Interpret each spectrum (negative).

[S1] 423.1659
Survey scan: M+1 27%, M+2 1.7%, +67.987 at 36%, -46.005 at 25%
{"ions": [[69.0345, 3], [81.0348, 2], [93.0346, 2], [95.0501, 4, "C6H7O-"], [97.0296, 19, "C5H5O2-"], [105.0346, 5, "C7H5O-"], [109.0295, 23, "C6H5O2-"], [121.0299, 3], [123.0081, 2], [123.0455, 7, "C7H7O2-"], [133.0298, 3], [137.0245, 100, "C7H5O3-"], [138.0328, 3], [149.0244, 8, "C8H5O3-"], [149.1686, 2], [150.0321, 4], [151.0401, 25, "C8H7O3-"], [153.0561, 11, "C8H9O3-"], [161.0242, 12, "C9H5O3-"], [164.0480, 3], [165.0195, 8, "C8H5O4-"], [176.0475, 6], [177.0197, 4], [179.0353, 15, "C9H7O4-"], [179.0715, 8, "C10H11O3-"], [180.0441, 2], [181.0508, 31, "C9H9O4-"], [182.0587, 88, "C9H10O4-•"], [191.0725, 3], [194.0588, 12, "C10H10O4-•"], [195.0669, 3], [196.0751, 10, "C10H12O4-•"], [197.0820, 50, "C10H13O4-"], [201.1971, 2], [209.0821, 29, "C11H13O4-"], [251.0924, 4]]}
Assignment: Composition C21H27O9-; not identified further. (p = 0.99). tR 345 s. CE 60.

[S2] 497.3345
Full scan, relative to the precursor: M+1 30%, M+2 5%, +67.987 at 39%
{"ions": [[57.0345, 1], [58.0298, 1], [64.9994, 1], [68.9958, 3], [78.9590, 3], [112.0769, 8, "C6H10NO-"], [112.9855, 1], [129.1036, 7, "C6H13N2O-"], [130.0874, 6, "C6H12NO2-"], [207.1511, 2], [224.1777, 3], [225.1613, 7, "C12H21N2O2-"], [247.1800, 1], [433.3228, 3], [451.2755, 2], [451.3294, 100, "C24H43N4O4- (CH2O2 lost)"]]}
Assignment: Composition C25H45N4O6-; not identified further. (p = 0.96). tR 340 s. CE 60.

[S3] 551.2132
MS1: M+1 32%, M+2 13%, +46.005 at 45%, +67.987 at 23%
{"ions": [[59.0139, 58, "C2H3O2-"], [71.0139, 7, "C3H3O2-"], [73.0295, 9, "C3H5O2-"], [78.9590, 7], [85.0297, 8, "C4H5O2-"], [89.0249, 4, "C3H5O3-"], [96.9696, 7], [101.0248, 5, "C4H5O3-"], [103.0403, 4], [108.0218, 5], [109.0296, 18, "C6H5O2-"], [117.0346, 7, "C8H5O-"], [144.0582, 4], [145.0297, 8, "C9H5O2-"], [159.0452, 8, "C10H7O2-"], [172.0534, 8], [173.0611, 8, "C11H9O2-"], [187.0764, 5, "C12H11O2-"], [240.0427, 4], [241.0514, 14, "C14H9O4-"], [255.0668, 6, "C15H11O4-"], [267.0661, 11, "C16H11O4-"], [279.0668, 4], [281.0819, 9, "C17H13O4-"], [283.0970, 5, "C17H15O4-"], [295.0986, 11, "C18H15O4-"], [311.0935, 8, "C18H15O5-"], [313.1080, 13, "C18H17O5-"], [326.1173, 5], [329.1042, 4], [341.1394, 26, "C20H21O5-"], [344.1255, 10], [359.1505, 61, "C20H23O6-"], [475.1628, 5], [490.1861, 4], [505.2086, 100, "C26H33O10- (CH2O2 lost)"]]}
Assignment: Composition C27H35O12-; not identified further. (p = 1.00). tR 348 s. CE 60.

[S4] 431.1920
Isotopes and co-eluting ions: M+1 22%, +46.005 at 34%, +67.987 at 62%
{"ions": [[55.0189, 6, "C3H3O-"], [57.0345, 10, "C3H5O-"], [58.0060, 4], [59.0138, 19, "C2H3O2-"], [68.9958, 75], [71.0139, 100, "C3H3O2-"], [73.0295, 31, "C3H5O2-"], [83.0139, 10, "C4H3O2-"], [85.0296, 42, "C4H5O2-"], [89.0245, 8, "C3H5O3-"], [95.0140, 8, "C5H3O2-"], [99.0091, 7, "C4H3O3-"], [101.0243, 47, "C4H5O3-"], [105.9315, 4], [112.9857, 28], [113.0244, 39, "C5H5O3-"], [113.0613, 5, "C6H9O2-"], [124.9407, 5], [161.0457, 40, "C6H9O5-"], [165.0924, 5, "C10H13O2-"], [171.0818, 5, "C12H11O-"], [184.8076, 5], [187.1133, 28, "C13H15O-"], [205.1241, 24, "C13H17O2-"], [223.1342, 35, "C13H19O3-"], [313.1222, 6]]}
Assignment: C20H31O10-; most likely C19H30O8 as [M+HCOO]-. No structure assigned. (p = 0.99). tR 347 s. CE 60.

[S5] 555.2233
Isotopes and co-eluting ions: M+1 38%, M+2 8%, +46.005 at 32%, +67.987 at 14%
{"ions": [[59.0139, 4], [68.9958, 24], [78.9592, 4], [93.0346, 7, "C6H5O-"], [108.0217, 6], [109.0298, 14, "C6H5O2-"], [112.9856, 13], [121.0295, 16, "C7H5O2-"], [122.0374, 15, "C7H6O2-•"], [123.0447, 5, "C7H7O2-"], [133.0298, 8, "C8H5O2-"], [135.0455, 5, "C8H7O2-"], [149.0246, 32, "C8H5O3-"], [150.0323, 83, "C8H6O3-•"], [151.0398, 10, "C8H7O3-"], [159.0452, 5, "C10H7O2-"], [164.0480, 4], [165.0559, 51, "C9H9O3-"], [173.0614, 6, "C11H9O2-"], [180.0429, 5], [189.0578, 3], [195.0665, 16, "C10H11O4-"], [212.0482, 4], [239.0735, 4], [240.0437, 6], [241.0509, 9, "C14H9O4-"], [255.0673, 4], [267.0664, 7, "C16H11O4-"], [297.0769, 3], [299.0938, 8], [313.1100, 3], [344.1255, 12], [359.1501, 25, "C20H23O6-"], [461.1614, 5, "C27H25O7- (C3H10O3 lost)"], [492.1812, 5], [507.2027, 100, "C29H31O8- (CH4O2 lost)"]]}
Assignment: Composition C30H35O10-; not identified further. (p = 0.99). tR 347 s. CE 60.

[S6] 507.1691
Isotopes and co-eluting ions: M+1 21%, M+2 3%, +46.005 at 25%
{"ions": [[59.0138, 3], [68.9958, 100, "CH2NaO2-"], [112.9857, 51, "C2H2NaO4-"]]}
Assignment: Composition C19H32NaO14-; not identified further. This ion alone may not settle the call. (p = 0.98). tR 343 s. CE 60.

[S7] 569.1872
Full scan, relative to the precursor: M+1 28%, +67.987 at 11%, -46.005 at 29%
{"ions": [[68.9958, 4], [69.0347, 5, "C4H5O-"], [78.9593, 6], [95.0501, 6, "C6H7O-"], [97.0295, 29, "C5H5O2-"], [107.0502, 9, "C7H7O-"], [109.0295, 8, "C6H5O2-"], [112.9859, 5], [116.9290, 4], [122.0376, 7], [123.0454, 10, "C7H7O2-"], [135.0453, 6, "C8H7O2-"], [137.0245, 30, "C7H5O3-"], [138.0326, 11, "C7H6O3-•"], [145.0295, 4, "C9H5O2-"], [146.0373, 32, "C9H6O2-•"], [150.0317, 7], [151.0401, 54, "C8H7O3-"], [153.0200, 4], [153.0557, 17, "C8H9O3-"], [161.0612, 7, "C10H9O2-"], [163.0408, 4], [164.0486, 14, "C9H8O3-•"], [167.0715, 4], [173.1685, 3], [179.0715, 31, "C10H11O3-"], [181.0509, 100, "C9H9O4-"], [182.0589, 36, "C9H10O4-•"], [183.0664, 39, "C9H11O4-"], [195.0664, 7, "C10H11O4-"], [223.0621, 7, "C11H11O5-"], [274.8855, 3], [313.0925, 12, "C14H17O8-"], [343.1124, 5], [344.1126, 17], [386.0381, 4]]}
Assignment: Composition C26H33O14-; not identified further. (p = 1.00). tR 346 s. CE 60.

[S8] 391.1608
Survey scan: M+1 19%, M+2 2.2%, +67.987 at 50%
{"ions": [[57.0345, 6, "C3H5O-"], [58.0060, 7], [59.0139, 53, "C2H3O2-"], [68.9957, 4], [69.0346, 14, "C4H5O-"], [71.0139, 22, "C3H3O2-"], [71.0503, 4], [73.0296, 5, "C3H5O2-"], [74.9245, 3], [75.0088, 3], [85.0295, 13, "C4H5O2-"], [87.0454, 3], [88.0163, 3], [89.0247, 4, "C3H5O3-"], [99.0450, 4], [101.0248, 4, "C4H5O3-"], [109.0661, 12, "C7H9O-"], [111.0814, 5, "C7H11O-"], [127.0765, 29, "C7H11O2-"], [133.1026, 4], [137.0606, 18, "C8H9O2-"], [139.1128, 10, "C9H15O-"], [151.1128, 5, "C10H15O-"], [155.0717, 12, "C8H11O3-"], [165.0921, 5, "C10H13O2-"], [167.1078, 4, "C10H15O2-"], [183.1028, 100, "C10H15O3-"], [197.1186, 46, "C11H17O3-"], [207.1029, 13, "C12H15O3-"], [225.1132, 38, "C12H17O4-"], [232.8180, 4], [270.0871, 4]]}
Assignment: Composition C17H27O10-; not identified further. (p = 0.99). tR 340 s. CE 60.

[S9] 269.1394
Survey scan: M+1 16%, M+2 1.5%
{"ions": [[57.0344, 11, "C3H5O-"], [78.9589, 16], [87.0093, 11, "C3H3O3-"], [87.0447, 14, "C4H7O2-"], [94.9753, 13], [144.8831, 13], [149.0976, 20, "C10H13O-"], [179.1080, 100, "C11H15O2- (C3H6O3 lost)"], [201.1135, 18, "C10H17O4- (C4H4O lost)"], [228.2603, 13]]}
Assignment: Ion formula probably C14H21O5-. (p = 0.85). tR 344 s. CE 60.

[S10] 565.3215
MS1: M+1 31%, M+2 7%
{"ions": [[68.9958, 100, "CH2NaO2-"], [112.9857, 45, "C2H2NaO4-"]]}
Assignment: Composition C26H46N4NaO8-; not identified further. This ion alone may not settle the call. (p = 0.94). tR 340 s. CE 60.

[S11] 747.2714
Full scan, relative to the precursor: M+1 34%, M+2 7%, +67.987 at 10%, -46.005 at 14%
{"ions": [[59.0139, 21, "C2H3O2-"], [71.0136, 3], [73.0294, 3], [78.9589, 2], [85.0293, 3], [89.0246, 3], [91.0345, 2], [101.0244, 4], [103.0399, 3], [134.0373, 16, "C8H6O2-•"], [135.0461, 3], [137.0246, 7, "C7H5O3-"], [145.0295, 4, "C9H5O2-"], [146.0373, 56, "C9H6O2-•"], [147.0448, 3], [149.0609, 12, "C9H9O2-"], [150.0323, 6], [151.0399, 7, "C8H7O3-"], [161.0610, 14, "C10H9O2-"], [162.0326, 3], [163.0402, 6, "C9H7O3-"], [163.0615, 8, "C6H11O5-"], [164.0481, 33, "C9H8O3-•"], [177.0561, 17, "C10H9O3-"], [179.0715, 100, "C10H11O3-"], [183.0661, 4], [211.0603, 4], [328.1150, 3], [342.1309, 3], [343.1408, 9, "C16H23O8-"], [397.1514, 18, "C19H25O9-"], [503.1974, 4]]}
Assignment: Ion formula probably C33H47O19-. (p = 0.59). tR 346 s. CE 60.

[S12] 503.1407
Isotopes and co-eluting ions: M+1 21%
{"ions": [[59.0139, 21, "C2H3O2-"], [67.0188, 3], [68.9958, 4], [69.0346, 6, "C4H5O-"], [71.0138, 9, "C3H3O2-"], [73.0295, 15, "C3H5O2-"], [79.0190, 6, "C5H3O-"], [81.0344, 4], [83.0141, 12, "C4H3O2-"], [85.0296, 3], [85.0659, 52, "C5H9O-"], [95.0139, 6, "C5H3O2-"], [97.0296, 7, "C5H5O2-"], [101.0245, 6, "C4H5O3-"], [107.0140, 20], [113.0246, 4], [113.0610, 7, "C6H9O2-"], [115.0403, 5, "C5H7O3-"], [116.9284, 2], [123.0089, 26], [124.0166, 20, "C6H4O3-•"], [125.0245, 85, "C6H5O3-"], [139.0404, 5, "C7H7O3-"], [141.0196, 4, "C6H5O4-"], [151.0040, 16], [168.0062, 8], [169.0144, 100, "C7H5O5-"], [183.0297, 14, "C8H7O5-"], [211.0255, 11, "C9H7O6-"], [303.0044, 2], [313.0561, 12, "C13H13O9-"], [331.0673, 13, "C13H15O10-"], [345.0843, 6], [373.0780, 17, "C15H17O11-"], [485.1331, 2], [503.1394, 7, "precursor"]]}
Assignment: C21H27O14-; most likely C21H28O14 as [M-H]-. No structure assigned. (p = 0.99). tR 339 s. CE 60.

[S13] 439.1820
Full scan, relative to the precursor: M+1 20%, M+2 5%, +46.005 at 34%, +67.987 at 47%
{"ions": [[55.0190, 1], [57.0345, 1], [59.0139, 100, "C2H3O2-"], [69.0346, 1], [71.0139, 55, "C3H3O2-"], [72.9934, 1], [73.0296, 20, "C3H5O2-"], [83.0140, 3], [85.0296, 8, "C4H5O2-"], [87.0089, 2], [89.0245, 65, "C3H5O3-"], [95.0143, 2], [97.0298, 2], [99.0089, 18, "C4H3O3-"], [101.0245, 25, "C4H5O3-"], [113.0245, 11, "C5H5O3-"], [119.0349, 11, "C4H7O4-"], [125.0249, 2], [131.0350, 11, "C5H7O4-"], [143.0360, 2], [149.0457, 31, "C5H9O5-"], [161.0458, 3], [179.0562, 5, "C6H11O6-"], [191.0563, 11, "C7H11O6-"], [233.0690, 1], [251.0760, 1], [393.1775, 11, "C17H29O10- (CH2O2 lost)"]]}
Assignment: Composition C18H31O12-; not identified further. (p = 1.00). tR 343 s. CE 60.

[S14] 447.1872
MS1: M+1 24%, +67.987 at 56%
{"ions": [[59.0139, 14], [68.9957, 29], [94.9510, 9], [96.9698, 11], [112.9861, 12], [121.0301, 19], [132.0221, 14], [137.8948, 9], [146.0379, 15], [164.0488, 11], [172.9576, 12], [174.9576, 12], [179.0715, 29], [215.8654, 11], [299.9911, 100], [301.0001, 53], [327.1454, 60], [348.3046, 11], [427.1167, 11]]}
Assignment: Unassigned. tR 342 s. CE 60.

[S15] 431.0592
{"ions": [[57.0345, 2], [59.0138, 4], [68.9958, 100, "CF3-"], [71.0139, 12, "C3H3O2-"], [73.0296, 5, "C3H5O2-"], [83.0140, 1], [85.0296, 4, "C4H5O2-"], [95.0140, 1], [101.0245, 8, "C4H5O3-"], [112.9857, 44, "C2F3O2-"], [113.0243, 6, "C5H5O3-"], [125.0245, 1], [159.0299, 2], [161.0456, 5, "C6H9O5-"], [187.1134, 4], [205.1228, 2], [223.1348, 7], [317.0683, 2]]}
Assignment: C18H14F3O9-; most likely C16H14O7 as [M+CF3COO]-. No structure assigned. This ion alone may not settle the call. (p = 0.93). tR 348 s. CE 60.

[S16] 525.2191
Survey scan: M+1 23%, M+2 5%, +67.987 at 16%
{"ions": [[57.0346, 34, "C3H5O-"], [59.0139, 100, "C2H3O2-"], [69.0346, 5, "C4H5O-"], [71.0139, 61, "C3H3O2-"], [73.0294, 9, "C3H5O2-"], [73.0331, 2], [83.0137, 4], [85.0297, 9, "C4H5O2-"], [87.0088, 3], [89.0245, 88, "C3H5O3-"], [97.0295, 7, "C5H5O2-"], [101.0244, 18, "C4H5O3-"], [113.0246, 7, "C5H5O3-"], [125.0246, 17, "C6H5O3-"], [125.0975, 7, "C8H13O-"], [131.0350, 20, "C5H7O4-"], [143.0364, 2], [149.0457, 31, "C5H9O5-"], [185.1184, 95, "C10H17O3-"], [191.0562, 9, "C7H11O6-"], [209.0160, 3], [233.0670, 4], [293.0873, 8, "C11H17O9-"], [342.8272, 3], [387.7510, 3], [472.3484, 3]]}
Assignment: Composition C22H37O14-; not identified further. (p = 1.00). tR 342 s. CE 60.

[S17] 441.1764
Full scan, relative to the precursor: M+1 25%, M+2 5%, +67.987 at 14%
{"ions": [[55.0188, 1], [57.0345, 2], [59.0139, 100, "C2H3O2-"], [67.0189, 1], [67.0397, 1], [71.0139, 41, "C3H3O2-"], [72.9933, 2], [73.0294, 2], [83.0137, 1], [85.0297, 9, "C4H5O2-"], [89.0245, 29, "C3H5O3-"], [95.0139, 3], [101.0245, 23, "C4H5O3-"], [107.0504, 3], [109.0295, 7, "C6H5O2-"], [113.0245, 12, "C5H5O3-"], [119.0350, 14, "C4H7O4-"], [122.0377, 2], [124.0531, 3], [131.0350, 2], [133.0662, 9, "C9H9O-"], [137.0611, 2], [139.0766, 12, "C8H11O2-"], [149.0612, 2], [151.0764, 2], [161.0456, 3], [179.0565, 1], [204.1158, 2], [205.1235, 3], [217.1240, 3], [261.1149, 1], [330.1323, 16, "C15H22O8-•"], [331.1420, 1], [374.8177, 1], [397.1870, 3], [441.1762, 7, "precursor"]]}
Assignment: C21H29O10-; most likely C21H30O10 as [M-H]-. No structure assigned. Class: Prenol lipids. (p = 0.99). tR 347 s. CE 60.
Ranked candidates for C21H30O10 [M-H]-: CC(C=CC1(O)C(C)=CC(=O)CC1(C)COC1OC(CO)C(O)C(O)C1O)=CC(=O)O 0.47; CC(C=CC1(O)C(COC2OC(CO)C(O)C(O)C2O)=CC(=O)CC1(C)C)=CC(=O)O 0.11; not listed 0.42

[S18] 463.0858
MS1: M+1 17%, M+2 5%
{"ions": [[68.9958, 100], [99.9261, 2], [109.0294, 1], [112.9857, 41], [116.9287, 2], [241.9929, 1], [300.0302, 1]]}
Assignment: Not annotated. tR 341 s. CE 60.

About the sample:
Organism: Quercus ilex
Instrument: Thermo Q Exactive Orbitrap
This injection: time: day 12; treatment: combined stress (P. cinnamomi inoculation plus drought); material: leaf; method: negative mode; chromatography: Reversed phase; ACQUITY UPLC BEH C18 (100 x 2.1mm,1.7um)
Study: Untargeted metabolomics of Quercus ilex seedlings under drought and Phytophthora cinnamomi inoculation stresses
